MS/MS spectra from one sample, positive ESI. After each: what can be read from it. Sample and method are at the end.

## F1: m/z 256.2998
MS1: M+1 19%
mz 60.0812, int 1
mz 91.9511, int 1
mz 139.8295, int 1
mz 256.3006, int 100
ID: The ion is C17H38N+. Likely class: Organonitrogen compounds. Observed at 1655 s. Collision energy 27.5.
Assigned peaks: 256.3006 C17H38N+ (precursor); 60.0812 C3H10N+

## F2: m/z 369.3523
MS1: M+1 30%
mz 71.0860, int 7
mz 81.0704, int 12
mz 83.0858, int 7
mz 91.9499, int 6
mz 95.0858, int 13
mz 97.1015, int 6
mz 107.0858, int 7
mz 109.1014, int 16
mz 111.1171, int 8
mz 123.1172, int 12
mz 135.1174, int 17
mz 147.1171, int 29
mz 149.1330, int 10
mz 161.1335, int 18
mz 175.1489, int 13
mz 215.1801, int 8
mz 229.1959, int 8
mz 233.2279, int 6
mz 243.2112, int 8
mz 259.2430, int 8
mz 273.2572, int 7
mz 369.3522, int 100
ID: The ion is C27H45+. Likely class: Steroids and steroid derivatives. Observed at 1477 s. Collision energy 27.5.
Assigned peaks: 369.3522 C27H45+ (precursor); 273.2572 C20H33+; 259.2430 C19H31+; 243.2112 C18H27+; 233.2279 C17H29+; 229.1959 C17H25+; 215.1801 C16H23+; 175.1489 C13H19+; 161.1335 C12H17+; 149.1330 C11H17+; 147.1171 C11H15+; 135.1174 C10H15+; 123.1172 C9H15+; 111.1171 C8H15+; 109.1014 C8H13+; 107.0858 C8H11+; 97.1015 C7H13+; 95.0858 C7H11+; 83.0858 C6H11+; 81.0704 C6H9+; 71.0860 C5H11+

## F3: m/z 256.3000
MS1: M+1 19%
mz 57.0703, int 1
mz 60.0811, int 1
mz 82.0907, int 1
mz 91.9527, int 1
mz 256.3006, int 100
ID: The ion is C17H38N+. Likely class: Organonitrogen compounds. Observed at 1547 s. Collision energy 27.5.
Assigned peaks: 256.3006 C17H38N+ (precursor); 60.0811 C3H10N+; 57.0703 C4H9+
Structure candidates for C17H38N [M]+, most likely first: Trimethyltetradecylammonium, CCCCCCCCCCCCCC[N+](C)(C)C, p=0.47; other, p=0.53

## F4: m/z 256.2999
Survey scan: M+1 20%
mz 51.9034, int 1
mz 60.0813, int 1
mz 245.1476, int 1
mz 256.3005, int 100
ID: The ion is C17H38N+. Likely class: Organonitrogen compounds. Observed at 1619 s. Collision energy 27.5.
Assigned peaks: 256.3005 C17H38N+ (precursor); 60.0813 C3H10N+
Structure candidates for C17H38N [M]+, most likely first: Trimethyltetradecylammonium, CCCCCCCCCCCCCC[N+](C)(C)C, p=0.41; other, p=0.59

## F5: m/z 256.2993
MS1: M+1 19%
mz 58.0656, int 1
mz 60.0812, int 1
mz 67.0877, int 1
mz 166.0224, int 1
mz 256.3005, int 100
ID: The ion is C17H38N+. Likely class: Organonitrogen compounds. Observed at 1998 s. Collision energy 27.5.
Assigned peaks: 256.3005 C17H38N+ (precursor); 60.0812 C3H10N+; 58.0656 C3H8N+

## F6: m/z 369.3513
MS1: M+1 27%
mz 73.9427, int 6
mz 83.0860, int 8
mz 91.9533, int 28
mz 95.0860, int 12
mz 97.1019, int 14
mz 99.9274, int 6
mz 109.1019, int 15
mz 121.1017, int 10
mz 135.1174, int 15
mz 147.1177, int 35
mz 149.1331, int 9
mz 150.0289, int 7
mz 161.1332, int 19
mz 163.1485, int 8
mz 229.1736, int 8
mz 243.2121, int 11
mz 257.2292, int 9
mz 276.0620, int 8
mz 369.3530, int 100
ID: The ion is C27H45+. Observed at 1801 s. Collision energy 27.5.
Assigned peaks: 369.3530 C27H45+ (precursor); 257.2292 C19H29+; 243.2121 C18H27+; 163.1485 C12H19+; 161.1332 C12H17+; 149.1331 C11H17+; 147.1177 C11H15+; 135.1174 C10H15+; 121.1017 C9H13+; 109.1019 C8H13+; 97.1019 C7H13+; 95.0860 C7H11+; 83.0860 C6H11+

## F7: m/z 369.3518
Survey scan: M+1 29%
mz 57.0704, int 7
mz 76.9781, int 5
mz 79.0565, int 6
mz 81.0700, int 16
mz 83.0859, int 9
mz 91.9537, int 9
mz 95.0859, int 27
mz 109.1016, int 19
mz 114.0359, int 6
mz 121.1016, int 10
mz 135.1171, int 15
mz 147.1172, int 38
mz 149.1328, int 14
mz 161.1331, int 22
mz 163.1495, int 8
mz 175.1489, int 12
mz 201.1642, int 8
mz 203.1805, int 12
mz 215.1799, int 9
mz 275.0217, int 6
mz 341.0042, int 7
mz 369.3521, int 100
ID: The ion is C27H45+. Likely class: Steroids and steroid derivatives. Observed at 1522 s. Collision energy 27.5.
Assigned peaks: 369.3521 C27H45+ (precursor); 215.1799 C16H23+; 203.1805 C15H23+; 201.1642 C15H21+; 175.1489 C13H19+; 163.1495 C12H19+; 161.1331 C12H17+; 149.1328 C11H17+; 147.1172 C11H15+; 135.1171 C10H15+; 121.1016 C9H13+; 109.1016 C8H13+; 95.0859 C7H11+; 83.0859 C6H11+; 81.0700 C6H9+; 57.0704 C4H9+

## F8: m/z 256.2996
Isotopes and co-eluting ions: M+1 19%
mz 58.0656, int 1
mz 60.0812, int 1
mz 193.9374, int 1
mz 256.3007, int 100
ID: The ion is C17H38N+. Likely class: Organonitrogen compounds. Observed at 1807 s. Collision energy 27.5.
Assigned peaks: 256.3007 C17H38N+ (precursor); 60.0812 C3H10N+; 58.0656 C3H8N+

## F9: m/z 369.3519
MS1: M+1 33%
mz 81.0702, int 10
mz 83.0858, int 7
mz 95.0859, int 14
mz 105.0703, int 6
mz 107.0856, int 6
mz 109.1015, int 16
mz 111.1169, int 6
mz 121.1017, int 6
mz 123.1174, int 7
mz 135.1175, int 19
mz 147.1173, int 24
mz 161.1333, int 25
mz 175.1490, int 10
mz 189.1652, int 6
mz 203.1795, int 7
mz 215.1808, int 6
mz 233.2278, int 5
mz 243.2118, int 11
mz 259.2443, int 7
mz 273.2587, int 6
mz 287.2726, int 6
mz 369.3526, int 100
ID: The ion is C27H45+. Likely class: Steroids and steroid derivatives. Observed at 1499 s. Collision energy 27.5.
Assigned peaks: 369.3526 C27H45+ (precursor); 287.2726 C21H35+; 273.2587 C20H33+; 259.2443 C19H31+; 243.2118 C18H27+; 233.2278 C17H29+; 215.1808 C16H23+; 203.1795 C15H23+; 189.1652 C14H21+; 175.1490 C13H19+; 161.1333 C12H17+; 147.1173 C11H15+; 135.1175 C10H15+; 123.1174 C9H15+; 121.1017 C9H13+; 111.1169 C8H15+; 109.1015 C8H13+; 107.0856 C8H11+; 105.0703 C8H9+; 95.0859 C7H11+; 83.0858 C6H11+; 81.0702 C6H9+

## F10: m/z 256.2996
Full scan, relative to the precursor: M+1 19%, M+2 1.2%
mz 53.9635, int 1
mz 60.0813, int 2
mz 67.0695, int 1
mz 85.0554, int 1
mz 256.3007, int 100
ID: The ion is C17H38N+. Likely class: Organonitrogen compounds. Observed at 1861 s. Collision energy 27.5.
Assigned peaks: 256.3007 C17H38N+ (precursor); 60.0813 C3H10N+

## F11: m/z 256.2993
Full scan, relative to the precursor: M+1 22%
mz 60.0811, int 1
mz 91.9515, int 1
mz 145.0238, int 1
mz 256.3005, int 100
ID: The ion is C17H38N+. Likely class: Organonitrogen compounds. Observed at 2097 s. Collision energy 27.5.
Assigned peaks: 256.3005 C17H38N+ (precursor); 60.0811 C3H10N+

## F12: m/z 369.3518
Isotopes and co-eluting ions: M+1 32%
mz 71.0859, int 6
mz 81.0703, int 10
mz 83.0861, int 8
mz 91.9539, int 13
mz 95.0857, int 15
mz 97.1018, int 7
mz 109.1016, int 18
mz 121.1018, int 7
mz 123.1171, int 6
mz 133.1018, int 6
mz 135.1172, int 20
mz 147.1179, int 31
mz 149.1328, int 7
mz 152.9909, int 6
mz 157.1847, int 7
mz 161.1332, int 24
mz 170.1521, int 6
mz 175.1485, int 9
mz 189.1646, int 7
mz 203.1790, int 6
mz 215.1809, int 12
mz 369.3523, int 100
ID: The ion is C27H45+. Likely class: Steroids and steroid derivatives. Observed at 1578 s. Collision energy 27.5.
Assigned peaks: 369.3523 C27H45+ (precursor); 215.1809 C16H23+; 203.1790 C15H23+; 189.1646 C14H21+; 175.1485 C13H19+; 161.1332 C12H17+; 149.1328 C11H17+; 147.1179 C11H15+; 135.1172 C10H15+; 133.1018 C10H13+; 123.1171 C9H15+; 121.1018 C9H13+; 109.1016 C8H13+; 97.1018 C7H13+; 95.0857 C7H11+; 83.0861 C6H11+; 81.0703 C6H9+; 71.0859 C5H11+

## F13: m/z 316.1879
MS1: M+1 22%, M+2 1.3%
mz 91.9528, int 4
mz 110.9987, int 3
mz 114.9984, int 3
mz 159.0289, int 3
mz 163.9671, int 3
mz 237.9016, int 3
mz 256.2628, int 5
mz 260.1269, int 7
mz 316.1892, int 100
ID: Not annotated. Observed at 1983 s. Collision energy 27.5.

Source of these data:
MS platform: Thermo Q Exactive Orbitrap
Run type: pooled QC
Sample metadata: material: Blood (plasma); chromatography: Reversed phase; Thermo Acclaim C30 (150 x 2.1mm,3um)
Title: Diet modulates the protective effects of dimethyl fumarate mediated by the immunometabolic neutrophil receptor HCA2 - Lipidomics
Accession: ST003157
